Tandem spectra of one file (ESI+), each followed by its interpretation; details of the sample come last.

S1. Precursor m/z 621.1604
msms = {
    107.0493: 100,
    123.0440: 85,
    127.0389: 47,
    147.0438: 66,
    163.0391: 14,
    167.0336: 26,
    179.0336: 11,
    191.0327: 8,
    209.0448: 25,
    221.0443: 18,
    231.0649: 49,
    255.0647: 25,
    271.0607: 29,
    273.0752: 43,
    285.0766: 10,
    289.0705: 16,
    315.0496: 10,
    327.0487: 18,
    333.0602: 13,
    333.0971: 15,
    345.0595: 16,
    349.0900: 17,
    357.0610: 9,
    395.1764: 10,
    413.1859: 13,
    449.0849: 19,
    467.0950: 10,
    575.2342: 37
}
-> C32H29O13+; most likely C32H28O13 as [M+H]+. No structure assigned. Likely class: Flavonoids. Estimated probability 0.96. RT 3.8 min.
Structure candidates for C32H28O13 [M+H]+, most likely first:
- O=C(O)CC1c2c(O)cc(O)c(C3c4c(O)cc(O)cc4OC(c4ccc(O)cc4)C3O)c2OC(c2ccc(O)c(O)c2)C1O (in silico) 15%
- other 85%
Fragment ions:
- m/z 107.0493 C7H7O+
- m/z 123.0440 C7H7O2+
- m/z 127.0389 C6H7O3+
- m/z 147.0438 C9H7O2+
- m/z 163.0391 C9H7O3+
- m/z 167.0336 C8H7O4+
- m/z 179.0336 C9H7O4+
- m/z 209.0448 C10H9O5+
- m/z 221.0443 C11H9O5+
- m/z 231.0649 C13H11O4+
- m/z 255.0647 C15H11O4+
- m/z 271.0607 C15H11O5+
- m/z 273.0752 C15H13O5+
- m/z 285.0766 C16H13O5+
- m/z 289.0705 C15H13O6+
- m/z 315.0496 C16H11O7+
- m/z 333.0602 C16H13O8+
- m/z 333.0971 C17H17O7+
- m/z 345.0595 C17H13O8+
- m/z 357.0610 C18H13O8+

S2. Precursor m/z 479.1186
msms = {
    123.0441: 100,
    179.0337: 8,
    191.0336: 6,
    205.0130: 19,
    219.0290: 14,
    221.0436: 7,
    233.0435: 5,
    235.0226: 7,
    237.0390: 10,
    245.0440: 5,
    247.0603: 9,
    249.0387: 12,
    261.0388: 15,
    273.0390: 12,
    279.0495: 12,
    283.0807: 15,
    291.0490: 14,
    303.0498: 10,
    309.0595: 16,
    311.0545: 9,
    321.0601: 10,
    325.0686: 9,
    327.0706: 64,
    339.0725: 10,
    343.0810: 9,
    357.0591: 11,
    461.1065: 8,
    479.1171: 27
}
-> Ion formula C22H23O12+; adduct and structure open. Estimated probability 0.99. RT 3.8 min.
Fragment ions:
- m/z 123.0441 C7H7O2+
- m/z 179.0337 C9H7O4+
- m/z 191.0336 C10H7O4+
- m/z 219.0290 C11H7O5+
- m/z 221.0436 C11H9O5+
- m/z 233.0435 C12H9O5+
- m/z 237.0390 C11H9O6+
- m/z 245.0440 C13H9O5+
- m/z 247.0603 C13H11O5+
- m/z 249.0387 C12H9O6+
- m/z 261.0388 C13H9O6+
- m/z 273.0390 C14H9O6+
- m/z 279.0495 C13H11O7+
- m/z 283.0807 C13H15O7+
- m/z 291.0490 C14H11O7+
- m/z 303.0498 C15H11O7+
- m/z 309.0595 C14H13O8+
- m/z 311.0545 C17H11O6+
- m/z 321.0601 C15H13O8+
- m/z 327.0706 C14H15O9+
- m/z 343.0810 C18H15O7+
- m/z 461.1065 C22H21O11+ loss of H2O
- m/z 479.1171 precursor

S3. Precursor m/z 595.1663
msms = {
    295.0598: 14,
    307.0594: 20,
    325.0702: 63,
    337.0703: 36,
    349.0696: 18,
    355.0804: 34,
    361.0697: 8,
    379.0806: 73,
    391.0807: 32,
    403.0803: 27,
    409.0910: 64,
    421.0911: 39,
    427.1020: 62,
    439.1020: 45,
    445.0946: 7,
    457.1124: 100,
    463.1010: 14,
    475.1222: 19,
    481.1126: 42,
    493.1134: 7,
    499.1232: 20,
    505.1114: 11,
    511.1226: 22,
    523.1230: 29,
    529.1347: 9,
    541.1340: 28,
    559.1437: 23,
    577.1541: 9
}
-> Putatively Vicenin 2 (C27H30O15, [M+H]+): c1(-c2ccc(O)cc2)cc(=O)c2c(O)c(C3OC(CO)C(O)C(O)C3O)c(O)c(C3OC(CO)C(O)C(O)C3O)c2o1. (Flavonoids). RT 3.8 min.
Fragment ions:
- m/z 295.0598 C17H11O5+
- m/z 307.0594 C18H11O5+
- m/z 325.0702 C18H13O6+
- m/z 337.0703 C19H13O6+
- m/z 355.0804 C19H15O7+
- m/z 427.1020 C22H19O9+
- m/z 457.1124 C23H21O10+
- m/z 463.1010 C25H19O9+
- m/z 481.1126 C25H21O10+
- m/z 493.1134 C26H21O10+
- m/z 499.1232 C25H23O11+ loss of C2H8O4
- m/z 505.1114 C27H21O10+ loss of H10O5
- m/z 511.1226 C26H23O11+ loss of CH8O4
- m/z 523.1230 C27H23O11+ loss of H8O4
- m/z 541.1340 C27H25O12+ loss of 3 H2O
- m/z 559.1437 C27H27O13+ loss of 2 H2O

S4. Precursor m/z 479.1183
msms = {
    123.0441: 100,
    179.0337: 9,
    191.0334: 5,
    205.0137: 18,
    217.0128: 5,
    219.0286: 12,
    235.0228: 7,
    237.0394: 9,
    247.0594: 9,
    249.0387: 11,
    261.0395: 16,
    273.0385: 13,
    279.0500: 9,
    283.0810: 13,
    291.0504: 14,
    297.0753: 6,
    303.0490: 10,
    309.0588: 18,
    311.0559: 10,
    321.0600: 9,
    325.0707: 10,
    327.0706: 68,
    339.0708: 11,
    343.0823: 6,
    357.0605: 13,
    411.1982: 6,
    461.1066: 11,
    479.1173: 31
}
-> Ion formula C22H23O12+; adduct and structure open. Estimated probability 0.99. RT 3.8 min.
Fragment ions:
- m/z 123.0441 C7H7O2+
- m/z 179.0337 C9H7O4+
- m/z 191.0334 C10H7O4+
- m/z 219.0286 C11H7O5+
- m/z 235.0228 C11H7O6+
- m/z 237.0394 C11H9O6+
- m/z 247.0594 C13H11O5+
- m/z 249.0387 C12H9O6+
- m/z 261.0395 C13H9O6+
- m/z 273.0385 C14H9O6+
- m/z 279.0500 C13H11O7+
- m/z 283.0810 C13H15O7+
- m/z 291.0504 C14H11O7+
- m/z 297.0753 C17H13O5+
- m/z 303.0490 C15H11O7+
- m/z 311.0559 C17H11O6+
- m/z 321.0600 C15H13O8+
- m/z 325.0707 C18H13O6+
- m/z 327.0706 C14H15O9+
- m/z 339.0708 C15H15O9+
- m/z 357.0605 C18H13O8+
- m/z 461.1066 C22H21O11+ loss of H2O
- m/z 479.1173 precursor

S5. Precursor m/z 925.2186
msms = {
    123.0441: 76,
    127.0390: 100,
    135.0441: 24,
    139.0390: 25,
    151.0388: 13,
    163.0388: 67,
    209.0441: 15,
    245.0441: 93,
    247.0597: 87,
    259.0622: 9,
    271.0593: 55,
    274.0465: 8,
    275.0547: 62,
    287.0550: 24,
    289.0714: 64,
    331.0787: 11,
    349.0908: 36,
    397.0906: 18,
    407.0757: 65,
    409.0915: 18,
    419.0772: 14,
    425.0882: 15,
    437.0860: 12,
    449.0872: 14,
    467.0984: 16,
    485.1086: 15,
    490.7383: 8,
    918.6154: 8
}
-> C47H41O20+; most likely C47H40O20 as [M+H]+. No structure assigned. Likely class: Flavonoids. Estimated probability 0.92. RT 3.8 min.
Structure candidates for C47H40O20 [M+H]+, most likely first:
- O=C(O)CC1c2c(O)cc(O)c(C3c4c(O)cc(O)c(C5c6c(O)cc(O)cc6OC(c6ccc(O)c(O)c6)C5O)c4OC(c4ccc(O)c(O)c4)C3O)c2OC(c2ccc(O)c(O)c2)C1O (in silico) 10%
- other 90%
Fragment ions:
- m/z 123.0441 C7H7O2+
- m/z 127.0390 C6H7O3+
- m/z 135.0441 C8H7O2+
- m/z 139.0390 C7H7O3+
- m/z 151.0388 C8H7O3+
- m/z 163.0388 C9H7O3+
- m/z 209.0441 C10H9O5+
- m/z 245.0441 C13H9O5+
- m/z 247.0597 C13H11O5+
- m/z 271.0593 C15H11O5+
- m/z 275.0547 C14H11O6+
- m/z 287.0550 C15H11O6+
- m/z 289.0714 C15H13O6+
- m/z 349.0908 C17H17O8+
- m/z 407.0757 C22H15O8+
- m/z 409.0915 C22H17O8+
- m/z 419.0772 C23H15O8+
- m/z 437.0860 C23H17O9+
- m/z 449.0872 C24H17O9+
- m/z 467.0984 C24H19O10+
- m/z 485.1086 C24H21O11+

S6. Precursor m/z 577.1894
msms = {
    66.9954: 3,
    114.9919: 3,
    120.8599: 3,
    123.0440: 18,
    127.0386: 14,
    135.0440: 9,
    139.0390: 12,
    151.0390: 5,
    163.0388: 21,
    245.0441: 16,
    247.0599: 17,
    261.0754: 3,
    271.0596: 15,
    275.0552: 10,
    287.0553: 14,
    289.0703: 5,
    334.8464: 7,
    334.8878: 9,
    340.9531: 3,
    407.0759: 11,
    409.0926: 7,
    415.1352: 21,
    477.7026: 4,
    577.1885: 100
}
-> C26H34NaO13+; most likely C26H34O13 as [M+Na]+. No structure assigned. Estimated probability 0.91. RT 3.8 min.
Fragment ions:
- m/z 123.0440 C7H7O2+
- m/z 127.0386 C6H7O3+
- m/z 135.0440 C8H7O2+
- m/z 139.0390 C7H7O3+
- m/z 151.0390 C8H7O3+
- m/z 163.0388 C9H7O3+
- m/z 245.0441 C13H9O5+
- m/z 247.0599 C13H11O5+
- m/z 261.0754 C14H13O5+
- m/z 271.0596 C15H11O5+
- m/z 275.0552 C14H11O6+
- m/z 287.0553 C15H11O6+
- m/z 289.0703 C15H13O6+
- m/z 415.1352 C20H24NaO8+
- m/z 577.1885 precursor

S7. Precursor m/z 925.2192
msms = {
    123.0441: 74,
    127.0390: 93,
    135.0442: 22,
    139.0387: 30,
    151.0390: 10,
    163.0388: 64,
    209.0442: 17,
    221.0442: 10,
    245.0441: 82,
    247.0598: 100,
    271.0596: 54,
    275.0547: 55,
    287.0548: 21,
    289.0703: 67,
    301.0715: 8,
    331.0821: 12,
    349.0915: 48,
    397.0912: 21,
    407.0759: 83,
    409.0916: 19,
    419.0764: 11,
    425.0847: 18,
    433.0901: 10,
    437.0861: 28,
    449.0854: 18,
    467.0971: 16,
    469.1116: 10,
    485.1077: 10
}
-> C47H41O20+; most likely C47H40O20 as [M+H]+. No structure assigned. Likely class: Flavonoids. Estimated probability 0.92. RT 3.8 min.
Structure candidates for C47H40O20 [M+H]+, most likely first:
- O=C(O)CC1c2c(O)cc(O)c(C3c4c(O)cc(O)c(C5c6c(O)cc(O)cc6OC(c6ccc(O)c(O)c6)C5O)c4OC(c4ccc(O)c(O)c4)C3O)c2OC(c2ccc(O)c(O)c2)C1O (in silico) 10%
- other 90%
Fragment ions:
- m/z 123.0441 C7H7O2+
- m/z 127.0390 C6H7O3+
- m/z 135.0442 C8H7O2+
- m/z 139.0387 C7H7O3+
- m/z 151.0390 C8H7O3+
- m/z 163.0388 C9H7O3+
- m/z 209.0442 C10H9O5+
- m/z 221.0442 C11H9O5+
- m/z 245.0441 C13H9O5+
- m/z 247.0598 C13H11O5+
- m/z 271.0596 C15H11O5+
- m/z 275.0547 C14H11O6+
- m/z 287.0548 C15H11O6+
- m/z 289.0703 C15H13O6+
- m/z 301.0715 C16H13O6+
- m/z 331.0821 C17H15O7+
- m/z 349.0915 C17H17O8+
- m/z 397.0912 C21H17O8+
- m/z 407.0759 C22H15O8+
- m/z 409.0916 C22H17O8+
- m/z 419.0764 C23H15O8+
- m/z 437.0861 C23H17O9+
- m/z 449.0854 C24H17O9+
- m/z 467.0971 C24H19O10+
- m/z 469.1116 C24H21O10+
- m/z 485.1077 C24H21O11+

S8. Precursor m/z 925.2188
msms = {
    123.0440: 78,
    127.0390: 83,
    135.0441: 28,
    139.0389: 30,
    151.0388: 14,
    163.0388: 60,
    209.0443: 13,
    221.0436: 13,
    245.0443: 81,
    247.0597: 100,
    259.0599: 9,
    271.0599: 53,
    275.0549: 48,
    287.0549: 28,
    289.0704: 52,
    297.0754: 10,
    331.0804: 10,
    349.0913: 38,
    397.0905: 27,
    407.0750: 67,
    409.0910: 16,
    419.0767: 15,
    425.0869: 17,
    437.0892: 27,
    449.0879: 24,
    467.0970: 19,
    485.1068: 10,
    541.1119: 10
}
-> C47H41O20+; most likely C47H40O20 as [M+H]+. No structure assigned. Likely class: Flavonoids. Estimated probability 0.92. RT 3.9 min.
Structure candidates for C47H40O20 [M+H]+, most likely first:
- O=C(O)CC1c2c(O)cc(O)c(C3c4c(O)cc(O)c(C5c6c(O)cc(O)cc6OC(c6ccc(O)c(O)c6)C5O)c4OC(c4ccc(O)c(O)c4)C3O)c2OC(c2ccc(O)c(O)c2)C1O (in silico) 10%
- other 90%
Fragment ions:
- m/z 123.0440 C7H7O2+
- m/z 127.0390 C6H7O3+
- m/z 135.0441 C8H7O2+
- m/z 139.0389 C7H7O3+
- m/z 151.0388 C8H7O3+
- m/z 163.0388 C9H7O3+
- m/z 209.0443 C10H9O5+
- m/z 221.0436 C11H9O5+
- m/z 245.0443 C13H9O5+
- m/z 247.0597 C13H11O5+
- m/z 259.0599 C14H11O5+
- m/z 271.0599 C15H11O5+
- m/z 275.0549 C14H11O6+
- m/z 287.0549 C15H11O6+
- m/z 289.0704 C15H13O6+
- m/z 297.0754 C17H13O5+
- m/z 331.0804 C17H15O7+
- m/z 349.0913 C17H17O8+
- m/z 407.0750 C22H15O8+
- m/z 409.0910 C22H17O8+
- m/z 419.0767 C23H15O8+
- m/z 425.0869 C22H17O9+
- m/z 449.0879 C24H17O9+
- m/z 467.0970 C24H19O10+
- m/z 485.1068 C24H21O11+
- m/z 541.1119 C30H21O10+

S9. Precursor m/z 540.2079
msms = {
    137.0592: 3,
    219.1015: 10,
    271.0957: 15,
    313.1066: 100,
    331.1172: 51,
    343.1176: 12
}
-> C25H34NO12+; most likely C25H30O12 as [M+NH4]+. No structure assigned. Estimated probability 0.99. RT 3.9 min.
Fragment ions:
- m/z 219.1015 C13H15O3+
- m/z 271.0957 C16H15O4+
- m/z 313.1066 C18H17O5+
- m/z 331.1172 C18H19O6+
- m/z 343.1176 C19H19O6+

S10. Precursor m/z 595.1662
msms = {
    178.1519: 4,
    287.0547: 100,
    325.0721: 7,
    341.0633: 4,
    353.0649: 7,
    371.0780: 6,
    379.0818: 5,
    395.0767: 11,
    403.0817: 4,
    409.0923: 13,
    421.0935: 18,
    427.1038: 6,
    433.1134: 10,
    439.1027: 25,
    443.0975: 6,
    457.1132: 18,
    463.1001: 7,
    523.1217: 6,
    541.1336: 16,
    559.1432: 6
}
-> Ion formula C27H31O15+; adduct and structure open. Estimated probability 1.00. RT 3.9 min.
Fragment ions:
- m/z 287.0547 C15H11O6+
- m/z 353.0649 C19H13O7+
- m/z 433.1134 C21H21O10+
- m/z 443.0975 C22H19O10+
- m/z 457.1132 C23H21O10+
- m/z 541.1336 C27H25O12+ loss of 3 H2O
- m/z 559.1432 C27H27O13+ loss of 2 H2O

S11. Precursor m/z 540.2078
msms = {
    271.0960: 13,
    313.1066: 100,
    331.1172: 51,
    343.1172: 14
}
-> C25H34NO12+; most likely C25H30O12 as [M+NH4]+. No structure assigned. Estimated probability 0.99. RT 3.9 min.
Fragment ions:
- m/z 271.0960 C16H15O4+
- m/z 313.1066 C18H17O5+
- m/z 331.1172 C18H19O6+
- m/z 343.1172 C19H19O6+

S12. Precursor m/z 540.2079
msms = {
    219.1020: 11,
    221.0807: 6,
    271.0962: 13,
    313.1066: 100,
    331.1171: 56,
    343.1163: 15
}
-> C25H34NO12+; most likely C25H30O12 as [M+NH4]+. No structure assigned. Estimated probability 0.99. RT 3.9 min.
Fragment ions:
- m/z 219.1020 C13H15O3+
- m/z 221.0807 C12H13O4+
- m/z 271.0962 C16H15O4+
- m/z 313.1066 C18H17O5+
- m/z 331.1171 C18H19O6+

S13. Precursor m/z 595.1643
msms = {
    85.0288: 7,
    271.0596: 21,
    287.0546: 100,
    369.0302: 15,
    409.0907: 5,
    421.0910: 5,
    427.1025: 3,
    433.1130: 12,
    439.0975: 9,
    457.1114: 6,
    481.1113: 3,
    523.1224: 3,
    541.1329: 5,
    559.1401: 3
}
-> Ion formula C27H31O15+; adduct and structure open. Estimated probability 1.00. RT 3.9 min.
Fragment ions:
- m/z 85.0288 C4H5O2+
- m/z 271.0596 C15H11O5+
- m/z 287.0546 C15H11O6+
- m/z 369.0302 C11H13O14+
- m/z 433.1130 C21H21O10+
- m/z 541.1329 C27H25O12+ loss of 3 H2O

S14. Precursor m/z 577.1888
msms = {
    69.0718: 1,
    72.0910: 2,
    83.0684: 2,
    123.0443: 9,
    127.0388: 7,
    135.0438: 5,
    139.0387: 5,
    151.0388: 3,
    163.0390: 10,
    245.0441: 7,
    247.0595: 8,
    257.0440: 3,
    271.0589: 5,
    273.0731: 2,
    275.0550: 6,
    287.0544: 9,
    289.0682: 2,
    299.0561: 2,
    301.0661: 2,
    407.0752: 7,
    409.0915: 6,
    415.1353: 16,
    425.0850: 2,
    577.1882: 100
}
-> C26H34NaO13+; most likely C26H34O13 as [M+Na]+. No structure assigned. Estimated probability 0.93. RT 3.9 min.
Fragment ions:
- m/z 123.0443 C7H7O2+
- m/z 127.0388 C6H7O3+
- m/z 135.0438 C8H7O2+
- m/z 139.0387 C7H7O3+
- m/z 151.0388 C8H7O3+
- m/z 163.0390 C9H7O3+
- m/z 245.0441 C13H9O5+
- m/z 247.0595 C13H11O5+
- m/z 257.0440 C14H9O5+
- m/z 273.0731 C13H14NaO5+
- m/z 275.0550 C14H11O6+
- m/z 287.0544 C15H11O6+
- m/z 289.0682 C13H14NaO6+
- m/z 415.1353 C20H24NaO8+
- m/z 577.1882 precursor

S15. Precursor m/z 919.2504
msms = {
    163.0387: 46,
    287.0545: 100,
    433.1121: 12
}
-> Ion formula C42H47O23+; adduct and structure open. Likely class: Flavonoids. Estimated probability 1.00. RT 4.0 min.
Fragment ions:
- m/z 163.0387 C9H7O3+
- m/z 287.0545 C15H11O6+
- m/z 433.1121 C21H21O10+

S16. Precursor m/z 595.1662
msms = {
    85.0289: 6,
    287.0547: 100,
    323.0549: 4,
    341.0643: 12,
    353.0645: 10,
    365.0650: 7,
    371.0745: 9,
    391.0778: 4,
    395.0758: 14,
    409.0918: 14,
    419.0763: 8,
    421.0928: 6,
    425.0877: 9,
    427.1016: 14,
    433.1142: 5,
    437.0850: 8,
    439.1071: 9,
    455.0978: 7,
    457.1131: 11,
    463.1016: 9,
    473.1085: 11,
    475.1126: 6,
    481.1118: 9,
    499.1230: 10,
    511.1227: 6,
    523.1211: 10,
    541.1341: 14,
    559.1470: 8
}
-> Ion formula C27H31O15+; adduct and structure open. Estimated probability 1.00. RT 4.0 min.
Fragment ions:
- m/z 85.0289 C4H5O2+
- m/z 287.0547 C15H11O6+
- m/z 323.0549 C18H11O6+
- m/z 353.0645 C19H13O7+
- m/z 427.1016 C22H19O9+
- m/z 433.1142 C21H21O10+
- m/z 439.1071 C16H23O14+
- m/z 457.1131 C23H21O10+
- m/z 463.1016 C25H19O9+
- m/z 473.1085 C23H21O11+
- m/z 481.1118 C25H21O10+
- m/z 499.1230 C25H23O11+ loss of C2H8O4
- m/z 511.1227 C26H23O11+ loss of CH8O4
- m/z 541.1341 C27H25O12+ loss of 3 H2O

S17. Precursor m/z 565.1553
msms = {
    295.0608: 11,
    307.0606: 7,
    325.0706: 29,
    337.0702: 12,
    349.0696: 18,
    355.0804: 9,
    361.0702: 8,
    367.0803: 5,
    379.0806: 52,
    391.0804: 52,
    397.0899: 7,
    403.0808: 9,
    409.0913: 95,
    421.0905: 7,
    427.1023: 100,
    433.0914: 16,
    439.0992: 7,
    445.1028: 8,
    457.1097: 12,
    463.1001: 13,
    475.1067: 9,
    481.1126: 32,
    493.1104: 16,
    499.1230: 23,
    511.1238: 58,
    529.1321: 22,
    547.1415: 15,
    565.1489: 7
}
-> Neutral formula C26H28O14 ([M+H]+); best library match Isoschaftoside, SMILES OC1C(O)COC(c2c(O)c(C3OC(CO)C(O)C(O)C3O)c3oc(-c4ccc(O)cc4)cc(=O)c3c2O)C1O. The spectrum does not separate it from Schaftoside (O=c1cc(-c2ccc(O)cc2)oc2c(C3OCC(O)C(O)C3O)c(O)c(C3OC(CO)C(O)C(O)C3O)c(O)c12). (Flavonoids). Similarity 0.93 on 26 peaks. RT 4.0 min.
Fragment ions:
- m/z 295.0608 C17H11O5+
- m/z 307.0606 C18H11O5+
- m/z 325.0706 C18H13O6+
- m/z 337.0702 C19H13O6+
- m/z 355.0804 C19H15O7+
- m/z 367.0803 C20H15O7+
- m/z 403.0808 C23H15O7+
- m/z 427.1023 C22H19O9+
- m/z 433.0914 C24H17O8+
- m/z 481.1126 C25H21O10+ loss of CH8O4
- m/z 499.1230 C25H23O11+ loss of CH6O3
- m/z 511.1238 C26H23O11+ loss of 3 H2O
- m/z 565.1489 precursor

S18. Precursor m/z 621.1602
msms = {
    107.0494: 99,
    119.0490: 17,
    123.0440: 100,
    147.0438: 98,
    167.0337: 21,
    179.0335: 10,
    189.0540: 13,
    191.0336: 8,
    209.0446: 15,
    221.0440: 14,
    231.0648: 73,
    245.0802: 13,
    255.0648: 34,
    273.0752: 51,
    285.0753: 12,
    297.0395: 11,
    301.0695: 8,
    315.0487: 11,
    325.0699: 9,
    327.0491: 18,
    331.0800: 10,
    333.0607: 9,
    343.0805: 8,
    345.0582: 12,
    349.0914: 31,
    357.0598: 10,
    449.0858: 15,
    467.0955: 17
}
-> C32H29O13+; most likely C32H28O13 as [M+H]+. No structure assigned. Likely class: Flavonoids. Estimated probability 0.99. RT 4.0 min.
Structure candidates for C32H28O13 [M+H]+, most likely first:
- O=C(O)CC1c2c(O)cc(O)c(C3c4c(O)cc(O)cc4OC(c4ccc(O)cc4)C3O)c2OC(c2ccc(O)c(O)c2)C1O (in silico) 15%
- other 85%
Fragment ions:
- m/z 107.0494 C7H7O+
- m/z 119.0490 C8H7O+
- m/z 123.0440 C7H7O2+
- m/z 147.0438 C9H7O2+
- m/z 167.0337 C8H7O4+
- m/z 179.0335 C9H7O4+
- m/z 189.0540 C11H9O3+
- m/z 191.0336 C10H7O4+
- m/z 209.0446 C10H9O5+
- m/z 221.0440 C11H9O5+
- m/z 231.0648 C13H11O4+
- m/z 245.0802 C14H13O4+
- m/z 255.0648 C15H11O4+
- m/z 273.0752 C15H13O5+
- m/z 285.0753 C16H13O5+
- m/z 297.0395 C16H9O6+
- m/z 325.0699 C18H13O6+
- m/z 327.0491 C17H11O7+
- m/z 333.0607 C16H13O8+
- m/z 343.0805 C18H15O7+
- m/z 349.0914 C17H17O8+
- m/z 357.0598 C18H13O8+
- m/z 449.0858 C24H17O9+

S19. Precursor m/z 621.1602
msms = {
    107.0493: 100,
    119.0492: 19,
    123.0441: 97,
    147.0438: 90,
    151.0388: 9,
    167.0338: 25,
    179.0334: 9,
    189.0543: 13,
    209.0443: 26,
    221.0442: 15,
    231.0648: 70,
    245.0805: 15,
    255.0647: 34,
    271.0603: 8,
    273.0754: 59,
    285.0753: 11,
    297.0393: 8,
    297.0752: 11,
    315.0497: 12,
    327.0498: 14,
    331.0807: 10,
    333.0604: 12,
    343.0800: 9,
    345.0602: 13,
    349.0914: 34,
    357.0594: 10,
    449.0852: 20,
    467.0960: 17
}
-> C32H29O13+; most likely C32H28O13 as [M+H]+. No structure assigned. Likely class: Flavonoids. Estimated probability 0.99. RT 4.0 min.
Structure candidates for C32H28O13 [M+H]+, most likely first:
- O=C(O)CC1c2c(O)cc(O)c(C3c4c(O)cc(O)cc4OC(c4ccc(O)cc4)C3O)c2OC(c2ccc(O)c(O)c2)C1O (in silico) 15%
- other 85%
Fragment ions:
- m/z 107.0493 C7H7O+
- m/z 119.0492 C8H7O+
- m/z 123.0441 C7H7O2+
- m/z 147.0438 C9H7O2+
- m/z 151.0388 C8H7O3+
- m/z 167.0338 C8H7O4+
- m/z 179.0334 C9H7O4+
- m/z 189.0543 C11H9O3+
- m/z 209.0443 C10H9O5+
- m/z 221.0442 C11H9O5+
- m/z 231.0648 C13H11O4+
- m/z 245.0805 C14H13O4+
- m/z 255.0647 C15H11O4+
- m/z 271.0603 C15H11O5+
- m/z 273.0754 C15H13O5+
- m/z 285.0753 C16H13O5+
- m/z 297.0393 C16H9O6+
- m/z 297.0752 C17H13O5+
- m/z 315.0497 C16H11O7+
- m/z 327.0498 C17H11O7+
- m/z 331.0807 C17H15O7+
- m/z 333.0604 C16H13O8+
- m/z 345.0602 C17H13O8+
- m/z 349.0914 C17H17O8+
- m/z 467.0960 C24H19O10+

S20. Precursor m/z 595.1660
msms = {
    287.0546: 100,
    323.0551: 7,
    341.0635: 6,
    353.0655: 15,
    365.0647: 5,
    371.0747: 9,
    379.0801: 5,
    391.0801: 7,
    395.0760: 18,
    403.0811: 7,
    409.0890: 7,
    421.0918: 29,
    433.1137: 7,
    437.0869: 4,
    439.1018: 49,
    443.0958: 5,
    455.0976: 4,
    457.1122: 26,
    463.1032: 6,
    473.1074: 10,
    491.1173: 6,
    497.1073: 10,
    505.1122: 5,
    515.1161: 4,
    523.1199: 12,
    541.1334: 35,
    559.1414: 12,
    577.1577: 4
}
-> Ion formula C27H31O15+; adduct and structure open. Estimated probability 1.00. RT 4.0 min.
Fragment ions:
- m/z 287.0546 C15H11O6+
- m/z 323.0551 C18H11O6+
- m/z 353.0655 C19H13O7+
- m/z 433.1137 C21H21O10+
- m/z 457.1122 C23H21O10+
- m/z 463.1032 C25H19O9+
- m/z 473.1074 C23H21O11+
- m/z 491.1173 C23H23O12+
- m/z 497.1073 C25H21O11+ loss of C2H10O4
- m/z 505.1122 C27H21O10+ loss of H10O5
- m/z 541.1334 C27H25O12+ loss of 3 H2O

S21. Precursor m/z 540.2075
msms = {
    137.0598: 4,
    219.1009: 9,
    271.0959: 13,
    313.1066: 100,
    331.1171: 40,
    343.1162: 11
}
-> C25H34NO12+; most likely C25H30O12 as [M+NH4]+. No structure assigned. Estimated probability 0.99. RT 4.1 min.
Fragment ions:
- m/z 219.1009 C13H15O3+
- m/z 271.0959 C16H15O4+
- m/z 313.1066 C18H17O5+
- m/z 331.1171 C18H19O6+

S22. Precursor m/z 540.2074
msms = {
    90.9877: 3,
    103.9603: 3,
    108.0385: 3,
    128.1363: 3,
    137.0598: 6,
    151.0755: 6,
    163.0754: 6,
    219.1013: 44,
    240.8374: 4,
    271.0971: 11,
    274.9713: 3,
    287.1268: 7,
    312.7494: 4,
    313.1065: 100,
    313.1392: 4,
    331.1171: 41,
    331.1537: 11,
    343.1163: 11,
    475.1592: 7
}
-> C25H34NO12+; most likely C25H30O12 as [M+NH4]+. No structure assigned. Estimated probability 0.96. RT 4.1 min.
Fragment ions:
- m/z 137.0598 C8H9O2+
- m/z 151.0755 C9H11O2+
- m/z 163.0754 C10H11O2+
- m/z 219.1013 C13H15O3+
- m/z 271.0971 C16H15O4+
- m/z 313.1065 C18H17O5+
- m/z 331.1171 C18H19O6+
- m/z 331.1537 C19H23O5+
- m/z 475.1592 C24H27O10+ loss of CH7NO2

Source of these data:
Organism or sample type: Dryopteris
MS platform: Orbitrap Fusion
Setting: botanical garden, adult live plants
Material: leaf
Title: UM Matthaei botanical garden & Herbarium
Tags: Plant peptides
Repository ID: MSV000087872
